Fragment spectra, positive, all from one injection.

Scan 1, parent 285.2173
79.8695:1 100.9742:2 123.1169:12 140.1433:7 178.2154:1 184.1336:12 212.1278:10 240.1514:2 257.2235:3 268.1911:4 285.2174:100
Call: Ion formula probably C15H29N2O3+. It comes off at 1.0 min.
Fragment ions: 123.1169 C9H15+ | 140.1433 C9H18N+ | 184.1336 C10H18NO2+ | 212.1278 C11H18NO3+ | 257.2235 C14H29N2O2+ | 268.1911 C15H26NO3+ | 285.2174 C15H29N2O3+ precursor

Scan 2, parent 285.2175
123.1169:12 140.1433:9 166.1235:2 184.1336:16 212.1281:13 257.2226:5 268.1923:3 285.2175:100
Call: Ion formula probably C15H29N2O3+. It comes off at 1.1 min.
Fragment ions: 123.1169 C9H15+ | 140.1433 C9H18N+ | 166.1235 C10H16NO+ | 184.1336 C10H18NO2+ | 212.1281 C11H18NO3+ | 257.2226 C14H29N2O2+ | 285.2175 C15H29N2O3+ precursor

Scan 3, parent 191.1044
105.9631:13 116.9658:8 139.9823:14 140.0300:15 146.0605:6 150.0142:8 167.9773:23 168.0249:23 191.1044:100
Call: No annotation. It comes off at 3.1 min.

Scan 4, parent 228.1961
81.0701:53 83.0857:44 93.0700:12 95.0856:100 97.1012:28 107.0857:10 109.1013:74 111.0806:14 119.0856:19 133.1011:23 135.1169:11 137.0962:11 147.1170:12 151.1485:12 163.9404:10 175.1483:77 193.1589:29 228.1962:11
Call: Ion formula C13H26NO2+; adduct and structure open. Class: Fatty Acyls. It comes off at 3.8 min.
Fragment ions: 81.0701 C6H9+ | 83.0857 C6H11+ | 93.0700 C7H9+ | 95.0856 C7H11+ | 97.1012 C7H13+ | 107.0857 C8H11+ | 109.1013 C8H13+ | 111.0806 C7H11O+ | 119.0856 C9H11+ | 135.1169 C10H15+ | 147.1170 C11H15+ | 151.1485 C11H19+ | 175.1483 C13H19+ | 193.1589 C13H21O+ | 228.1962 C13H26NO2+ precursor

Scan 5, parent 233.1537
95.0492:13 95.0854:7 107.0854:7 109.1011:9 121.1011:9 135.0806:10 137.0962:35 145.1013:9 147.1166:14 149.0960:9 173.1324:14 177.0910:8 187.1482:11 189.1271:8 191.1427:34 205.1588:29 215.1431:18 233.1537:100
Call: Ion formula C15H21O2+; adduct and structure open. It comes off at 4.0 min.
Fragment ions: 95.0492 C6H7O+ | 95.0854 C7H11+ | 107.0854 C8H11+ | 109.1011 C8H13+ | 135.0806 C9H11O+ | 137.0962 C9H13O+ | 145.1013 C11H13+ | 147.1166 C11H15+ | 149.0960 C10H13O+ | 173.1324 C13H17+ | 177.0910 C11H13O2+ | 187.1482 C14H19+ | 189.1271 C13H17O+ | 191.1427 C13H19O+ | 205.1588 C14H21O+ | 215.1431 C15H19O+ | 233.1537 C15H21O2+ precursor

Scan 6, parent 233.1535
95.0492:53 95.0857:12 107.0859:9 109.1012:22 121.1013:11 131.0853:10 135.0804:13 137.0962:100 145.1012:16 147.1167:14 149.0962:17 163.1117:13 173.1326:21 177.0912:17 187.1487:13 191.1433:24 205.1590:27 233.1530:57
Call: Ion formula C15H21O2+; adduct and structure open. It comes off at 4.2 min.
Fragment ions: 95.0492 C6H7O+ | 95.0857 C7H11+ | 107.0859 C8H11+ | 109.1012 C8H13+ | 131.0853 C10H11+ | 135.0804 C9H11O+ | 137.0962 C9H13O+ | 145.1012 C11H13+ | 147.1167 C11H15+ | 149.0962 C10H13O+ | 163.1117 C11H15O+ | 173.1326 C13H17+ | 177.0912 C11H13O2+ | 187.1487 C14H19+ | 191.1433 C13H19O+ | 205.1590 C14H21O+ | 233.1530 C15H21O2+ precursor

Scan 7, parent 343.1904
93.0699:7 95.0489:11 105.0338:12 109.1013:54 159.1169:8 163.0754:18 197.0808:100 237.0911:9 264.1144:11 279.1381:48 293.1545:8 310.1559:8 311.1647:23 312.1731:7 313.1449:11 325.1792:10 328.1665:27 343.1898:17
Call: Ion formula C21H27O4+; adduct and structure open. It comes off at 4.9 min.
Fragment ions: 93.0699 C7H9+ | 95.0489 C6H7O+ | 105.0338 C7H5O+ | 109.1013 C8H13+ | 159.1169 C12H15+ | 163.0754 C10H11O2+ | 197.0808 C10H13O4+ | 264.1144 C18H16O2+• | 279.1381 C19H19O2+ | 293.1545 C20H21O2+ | 311.1647 C20H23O3+ | 313.1449 C19H21O4+ | 325.1792 C21H25O3+ | 328.1665 C20H24O4+• | 343.1898 C21H27O4+ precursor

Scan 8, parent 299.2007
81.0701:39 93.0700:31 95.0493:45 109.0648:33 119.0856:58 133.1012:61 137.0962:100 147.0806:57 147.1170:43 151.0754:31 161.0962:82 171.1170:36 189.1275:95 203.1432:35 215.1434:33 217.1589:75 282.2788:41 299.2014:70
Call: Ion formula C20H27O2+; adduct and structure open. It comes off at 5.0 min.
Fragment ions: 81.0701 C6H9+ | 93.0700 C7H9+ | 95.0493 C6H7O+ | 109.0648 C7H9O+ | 119.0856 C9H11+ | 137.0962 C9H13O+ | 147.0806 C10H11O+ | 147.1170 C11H15+ | 151.0754 C9H11O2+ | 161.0962 C11H13O+ | 171.1170 C13H15+ | 189.1275 C13H17O+ | 203.1432 C14H19O+ | 215.1434 C15H19O+ | 217.1589 C15H21O+ | 299.2014 C20H27O2+ precursor

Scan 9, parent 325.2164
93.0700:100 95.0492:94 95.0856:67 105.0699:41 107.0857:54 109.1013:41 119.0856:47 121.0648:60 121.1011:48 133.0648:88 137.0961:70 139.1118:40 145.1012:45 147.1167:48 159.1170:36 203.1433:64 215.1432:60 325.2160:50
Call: Ion formula C22H29O2+; adduct and structure open. It comes off at 5.4 min.
Fragment ions: 93.0700 C7H9+ | 95.0492 C6H7O+ | 95.0856 C7H11+ | 105.0699 C8H9+ | 107.0857 C8H11+ | 109.1013 C8H13+ | 119.0856 C9H11+ | 121.0648 C8H9O+ | 133.0648 C9H9O+ | 137.0961 C9H13O+ | 139.1118 C9H15O+ | 145.1012 C11H13+ | 147.1167 C11H15+ | 159.1170 C12H15+ | 203.1433 C14H19O+ | 215.1432 C15H19O+ | 325.2160 C22H29O2+ precursor

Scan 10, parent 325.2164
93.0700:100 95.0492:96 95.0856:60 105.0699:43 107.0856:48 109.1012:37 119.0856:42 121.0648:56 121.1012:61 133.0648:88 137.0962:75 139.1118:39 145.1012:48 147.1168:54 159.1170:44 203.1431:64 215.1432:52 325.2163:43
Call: Ion formula C22H29O2+; adduct and structure open. It comes off at 5.5 min.
Fragment ions: 93.0700 C7H9+ | 95.0492 C6H7O+ | 95.0856 C7H11+ | 105.0699 C8H9+ | 107.0856 C8H11+ | 109.1012 C8H13+ | 119.0856 C9H11+ | 121.0648 C8H9O+ | 133.0648 C9H9O+ | 137.0962 C9H13O+ | 139.1118 C9H15O+ | 145.1012 C11H13+ | 147.1168 C11H15+ | 159.1170 C12H15+ | 203.1431 C14H19O+ | 215.1432 C15H19O+ | 325.2163 C22H29O2+ precursor

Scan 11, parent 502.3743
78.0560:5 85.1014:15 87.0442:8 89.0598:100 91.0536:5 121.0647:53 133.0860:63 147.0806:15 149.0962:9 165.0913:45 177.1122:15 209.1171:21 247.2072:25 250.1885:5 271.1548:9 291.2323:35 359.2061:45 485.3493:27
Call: Ion formula C27H52NO7+; adduct and structure open. Class: Benzene and substituted derivatives. It comes off at 5.7 min.
Fragment ions: 85.1014 C6H13+ | 87.0442 C4H7O2+ | 91.0536 C7H7+ | 121.0647 C8H9O+ | 147.0806 C10H11O+ | 149.0962 C10H13O+ | 165.0913 C10H13O2+ | 209.1171 C12H17O3+ | 271.1548 C14H23O5+ | 359.2061 C18H31O7+ | 485.3493 C27H49O7+

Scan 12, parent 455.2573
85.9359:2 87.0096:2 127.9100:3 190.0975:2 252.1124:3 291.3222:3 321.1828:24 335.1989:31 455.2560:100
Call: No annotation. It comes off at 5.7 min.

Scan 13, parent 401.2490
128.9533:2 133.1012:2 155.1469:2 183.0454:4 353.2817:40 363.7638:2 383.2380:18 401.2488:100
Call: No annotation. It comes off at 5.7 min.

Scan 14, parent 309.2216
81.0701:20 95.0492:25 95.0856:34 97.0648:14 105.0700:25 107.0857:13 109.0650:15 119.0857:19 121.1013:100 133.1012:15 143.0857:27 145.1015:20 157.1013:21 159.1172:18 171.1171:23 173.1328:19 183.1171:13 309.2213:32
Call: Formula only (level 4): ion C22H29O+; adduct uncertain. It comes off at 5.8 min.
Fragment ions: 81.0701 C6H9+ | 95.0492 C6H7O+ | 95.0856 C7H11+ | 97.0648 C6H9O+ | 105.0700 C8H9+ | 107.0857 C8H11+ | 109.0650 C7H9O+ | 119.0857 C9H11+ | 143.0857 C11H11+ | 145.1015 C11H13+ | 157.1013 C12H13+ | 159.1172 C12H15+ | 171.1171 C13H15+ | 173.1328 C13H17+ | 183.1171 C14H15+ | 309.2213 C22H29O+ precursor

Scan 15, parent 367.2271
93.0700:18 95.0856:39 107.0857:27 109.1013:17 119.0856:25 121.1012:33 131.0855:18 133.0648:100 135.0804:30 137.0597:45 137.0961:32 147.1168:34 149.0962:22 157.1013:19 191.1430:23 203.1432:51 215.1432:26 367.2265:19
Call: Ion formula C24H31O3+; adduct and structure open. It comes off at 6.0 min.
Fragment ions: 93.0700 C7H9+ | 95.0856 C7H11+ | 107.0857 C8H11+ | 109.1013 C8H13+ | 119.0856 C9H11+ | 131.0855 C10H11+ | 133.0648 C9H9O+ | 135.0804 C9H11O+ | 137.0597 C8H9O2+ | 137.0961 C9H13O+ | 147.1168 C11H15+ | 149.0962 C10H13O+ | 157.1013 C12H13+ | 191.1430 C13H19O+ | 203.1432 C14H19O+ | 215.1432 C15H19O+ | 367.2265 C24H31O3+ precursor

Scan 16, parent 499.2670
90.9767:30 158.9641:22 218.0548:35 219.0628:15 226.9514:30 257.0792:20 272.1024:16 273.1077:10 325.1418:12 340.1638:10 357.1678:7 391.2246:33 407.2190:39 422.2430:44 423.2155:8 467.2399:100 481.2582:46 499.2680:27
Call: Unassigned. It comes off at 6.2 min.

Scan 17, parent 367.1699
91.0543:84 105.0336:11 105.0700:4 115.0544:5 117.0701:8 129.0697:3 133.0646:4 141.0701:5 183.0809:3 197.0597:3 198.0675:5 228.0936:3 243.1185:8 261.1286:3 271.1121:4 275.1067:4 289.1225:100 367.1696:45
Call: Ion formula C26H23O2+; adduct and structure open. It comes off at 6.2 min.
Fragment ions: 91.0543 C7H7+ | 105.0336 C7H5O+ | 115.0544 C9H7+ | 117.0701 C9H9+ | 133.0646 C9H9O+ | 141.0701 C11H9+ | 275.1067 C19H15O2+ | 289.1225 C20H17O2+ | 367.1696 C26H23O2+ precursor

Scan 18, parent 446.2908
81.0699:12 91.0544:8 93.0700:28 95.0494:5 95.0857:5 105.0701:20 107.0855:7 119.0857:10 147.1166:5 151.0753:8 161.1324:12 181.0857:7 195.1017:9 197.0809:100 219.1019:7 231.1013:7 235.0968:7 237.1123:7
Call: Ion formula C26H40NO5+; adduct and structure open. It comes off at 6.3 min.
Fragment ions: 81.0699 C6H9+ | 91.0544 C7H7+ | 93.0700 C7H9+ | 95.0494 C6H7O+ | 95.0857 C7H11+ | 105.0701 C8H9+ | 107.0855 C8H11+ | 119.0857 C9H11+ | 147.1166 C11H15+ | 151.0753 C9H11O2+ | 161.1324 C12H17+ | 181.0857 C10H13O3+ | 195.1017 C11H15O3+ | 197.0809 C10H13O4+ | 219.1019 C13H15O3+ | 231.1013 C14H15O3+ | 235.0968 C13H15O4+ | 237.1123 C13H17O4+

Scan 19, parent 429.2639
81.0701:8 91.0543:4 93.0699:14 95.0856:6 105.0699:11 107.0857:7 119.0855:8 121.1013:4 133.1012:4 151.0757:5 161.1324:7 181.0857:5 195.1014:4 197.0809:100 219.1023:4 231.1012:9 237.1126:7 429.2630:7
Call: Ion formula C26H37O5+; adduct and structure open. It comes off at 6.4 min.
Fragment ions: 81.0701 C6H9+ | 91.0543 C7H7+ | 93.0699 C7H9+ | 95.0856 C7H11+ | 105.0699 C8H9+ | 107.0857 C8H11+ | 119.0855 C9H11+ | 151.0757 C9H11O2+ | 161.1324 C12H17+ | 181.0857 C10H13O3+ | 195.1014 C11H15O3+ | 197.0809 C10H13O4+ | 219.1023 C13H15O3+ | 231.1012 C14H15O3+ | 237.1126 C13H17O4+ | 429.2630 C26H37O5+ precursor

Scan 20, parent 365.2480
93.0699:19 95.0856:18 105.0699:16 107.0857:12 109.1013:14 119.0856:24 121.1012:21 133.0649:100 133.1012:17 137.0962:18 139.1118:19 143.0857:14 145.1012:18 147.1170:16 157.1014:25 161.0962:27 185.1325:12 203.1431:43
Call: C25H33O2+; most likely C25H32O2 as [M+H]+. No structure assigned. Class: Prenol lipids. It comes off at 6.4 min.
Fragment ions: 93.0699 C7H9+ | 95.0856 C7H11+ | 105.0699 C8H9+ | 107.0857 C8H11+ | 109.1013 C8H13+ | 119.0856 C9H11+ | 133.0649 C9H9O+ | 137.0962 C9H13O+ | 139.1118 C9H15O+ | 143.0857 C11H11+ | 145.1012 C11H13+ | 147.1170 C11H15+ | 157.1014 C12H13+ | 161.0962 C11H13O+ | 185.1325 C14H17+ | 203.1431 C14H19O+
Possible structures for C25H32O2 [M+H]+ (probability): CC(C=O)=CC=CC=C(C)C=CC=C(C)C=CC1=C(C)C(=O)CCC1(C)C (in silico) 0.09 | CC(C=CC1=C(O)CCCC1(C)C)=CC=CC(C)=Cc1ccc(O)c(C)c1 0.04 | other 0.87

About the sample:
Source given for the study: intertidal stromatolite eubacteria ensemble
Mass spectrometer: Q Exactive
Study design: Stromatolite samples from an intertidal pool were profiled by LC-MS/MS for natural products. Four subsamples (flags) were extracted, and one bulk extract was separated into C18 flash chromatography fractions.
Preparation in this study: Stromatolite extracts and Combiflash C18 fractions analysed by LC-MS/MS on a Q Exactive.
Setting: intertidal pool
Study: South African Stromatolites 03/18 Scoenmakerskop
